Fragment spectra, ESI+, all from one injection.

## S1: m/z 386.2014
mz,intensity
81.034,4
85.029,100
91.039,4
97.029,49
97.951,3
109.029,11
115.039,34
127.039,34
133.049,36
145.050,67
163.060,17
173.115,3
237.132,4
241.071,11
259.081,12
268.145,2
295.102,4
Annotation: Likely formula C15H28O10 ([M+NH4]+, ion C15H32NO10+). Confidence 1.00. tR 1.4 min.
Peak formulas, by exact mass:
85.029 C4H5O2+
97.029 C5H5O2+
109.029 C6H5O2+
115.039 C5H7O3+
127.039 C6H7O3+
133.049 C5H9O4+
145.050 C6H9O4+
163.060 C6H11O5+
Structure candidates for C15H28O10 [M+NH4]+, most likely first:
CCCCOC1OC(COC2OCC(O)C(O)C2O)C(O)C(O)C1O (in silico) (0.07)
CCC(C)OC1OC(COC2OCC(O)C(O)C2O)C(O)C(O)C1O (in silico) (0.05)
CC(C)COC1OC(COC2OCC(O)C(O)C2O)C(O)C(O)C1O (in silico) (0.04)
other (0.84)

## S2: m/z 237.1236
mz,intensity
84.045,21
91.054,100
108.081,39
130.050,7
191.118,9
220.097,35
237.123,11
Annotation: Ion formula C12H17N2O3+; adduct and structure open. Confidence 1.00. tR 1.4 min.
Peak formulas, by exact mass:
84.045 C4H6NO+
91.054 C7H7+
108.081 C7H10N+
130.050 C5H8NO3+
191.118 C11H15N2O+
220.097 C12H14NO3+
237.123 C12H17N2O3+ (precursor)

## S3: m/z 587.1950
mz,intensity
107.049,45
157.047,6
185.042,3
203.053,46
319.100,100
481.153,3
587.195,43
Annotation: Likely formula C24H36O15 ([M+Na]+, ion C24H36NaO15+). Confidence 0.97. tR 1.4 min.
Peak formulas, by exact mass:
107.049 C7H7O+
157.047 C5H10NaO4+
203.053 C6H12NaO6+
319.100 C11H20NaO9+
587.195 C24H36NaO15+ (precursor)
Structure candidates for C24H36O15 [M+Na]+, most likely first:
CC(C)(OC1OC(CO)C(O)C(O)C1O)C(O)C(=O)OCc1ccc(OC2OC(CO)C(O)C(O)C2O)cc1 (0.45)
CC(C)(O)C(OC1OC(CO)C(O)C(O)C1O)C(=O)OCc1ccc(OC2OC(CO)C(O)C(O)C2O)cc1 (in silico) (0.03)
other (0.52)

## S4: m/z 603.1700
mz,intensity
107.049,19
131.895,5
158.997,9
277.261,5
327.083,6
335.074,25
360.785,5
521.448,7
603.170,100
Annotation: Unknown. tR 1.4 min.

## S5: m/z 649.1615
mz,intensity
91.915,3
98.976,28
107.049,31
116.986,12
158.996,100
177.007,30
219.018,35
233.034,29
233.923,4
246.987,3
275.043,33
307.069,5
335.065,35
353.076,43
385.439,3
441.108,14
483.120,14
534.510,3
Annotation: No confident match or formula. tR 1.5 min.

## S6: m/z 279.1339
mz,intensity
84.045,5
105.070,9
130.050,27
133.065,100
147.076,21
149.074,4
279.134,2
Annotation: Ion formula C14H19N2O4+; adduct and structure open. Class: Carboxylic acids and derivatives. Confidence 0.99. tR 1.5 min.
Peak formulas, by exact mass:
84.045 C4H6NO+
105.070 C8H9+
130.050 C5H8NO3+
133.065 C9H9O+
147.076 C5H11N2O3+
279.134 C14H19N2O4+ (precursor)

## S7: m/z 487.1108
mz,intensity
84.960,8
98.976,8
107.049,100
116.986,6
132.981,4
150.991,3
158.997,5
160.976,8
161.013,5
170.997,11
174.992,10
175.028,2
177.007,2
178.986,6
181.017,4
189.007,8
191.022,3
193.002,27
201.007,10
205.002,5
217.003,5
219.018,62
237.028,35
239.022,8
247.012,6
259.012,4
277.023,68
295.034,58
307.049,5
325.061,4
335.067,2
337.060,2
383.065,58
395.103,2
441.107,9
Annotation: Unknown. tR 1.5 min.

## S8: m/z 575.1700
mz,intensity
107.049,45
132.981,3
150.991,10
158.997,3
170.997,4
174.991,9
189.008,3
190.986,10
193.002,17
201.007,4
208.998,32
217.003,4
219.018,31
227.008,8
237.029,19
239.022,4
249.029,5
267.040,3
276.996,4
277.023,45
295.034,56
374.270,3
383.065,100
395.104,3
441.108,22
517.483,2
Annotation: No annotation. tR 1.5 min.

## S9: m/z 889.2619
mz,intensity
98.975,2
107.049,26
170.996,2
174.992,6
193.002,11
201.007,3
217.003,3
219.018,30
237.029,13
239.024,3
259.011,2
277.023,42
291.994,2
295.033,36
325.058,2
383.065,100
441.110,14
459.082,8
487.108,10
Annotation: Unknown. tR 1.5 min.

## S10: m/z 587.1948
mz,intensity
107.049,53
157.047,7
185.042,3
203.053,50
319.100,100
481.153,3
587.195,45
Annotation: Likely formula C24H36O15 ([M+Na]+, ion C24H36NaO15+). Confidence 0.97. tR 1.6 min.
Peak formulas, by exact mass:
107.049 C7H7O+
157.047 C5H10NaO4+
203.053 C6H12NaO6+
319.100 C11H20NaO9+
587.195 C24H36NaO15+ (precursor)
Structure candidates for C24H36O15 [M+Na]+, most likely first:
CC(C)(OC1OC(CO)C(O)C(O)C1O)C(O)C(=O)OCc1ccc(OC2OC(CO)C(O)C(O)C2O)cc1 (0.45)
CC(C)(O)C(OC1OC(CO)C(O)C(O)C1O)C(=O)OCc1ccc(OC2OC(CO)C(O)C(O)C2O)cc1 (in silico) (0.03)
other (0.52)

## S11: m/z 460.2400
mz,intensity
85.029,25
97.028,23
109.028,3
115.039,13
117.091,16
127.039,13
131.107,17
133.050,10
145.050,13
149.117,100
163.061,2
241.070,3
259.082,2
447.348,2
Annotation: Likely formula C18H34O12 ([M+NH4]+, ion C18H38NO12+). Confidence 0.96. tR 1.6 min.
Peak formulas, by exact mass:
85.029 C4H5O2+
97.028 C5H5O2+
115.039 C5H7O3+
117.091 C6H13O2+
127.039 C6H7O3+
131.107 C7H15O2+
133.050 C5H9O4+
145.050 C6H9O4+
149.117 C7H17O3+

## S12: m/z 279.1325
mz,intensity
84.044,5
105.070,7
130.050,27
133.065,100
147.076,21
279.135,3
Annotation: Likely formula C14H18N2O4 ([M+H]+, ion C14H19N2O4+). Class: Carboxylic acids and derivatives. Confidence 0.98. tR 1.6 min.
Peak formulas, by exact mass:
84.044 C4H6NO+
105.070 C8H9+
130.050 C5H8NO3+
133.065 C9H9O+
147.076 C5H11N2O3+
279.135 C14H19N2O4+ (precursor)
Structure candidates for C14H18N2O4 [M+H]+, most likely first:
NC(=O)CCC(NCC=Cc1ccc(O)cc1)C(=O)O (in silico) (0.08)
NC(CCC(=O)NC1CCOc2ccccc21)C(=O)O (in silico) (0.05)
other (0.87)

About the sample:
Source: Cucumis melo
MS platform: Q Exactive
Treatment: uninoculated control
Time: 5 days
Material: root, start section
Title: bacterized roots
MassIVE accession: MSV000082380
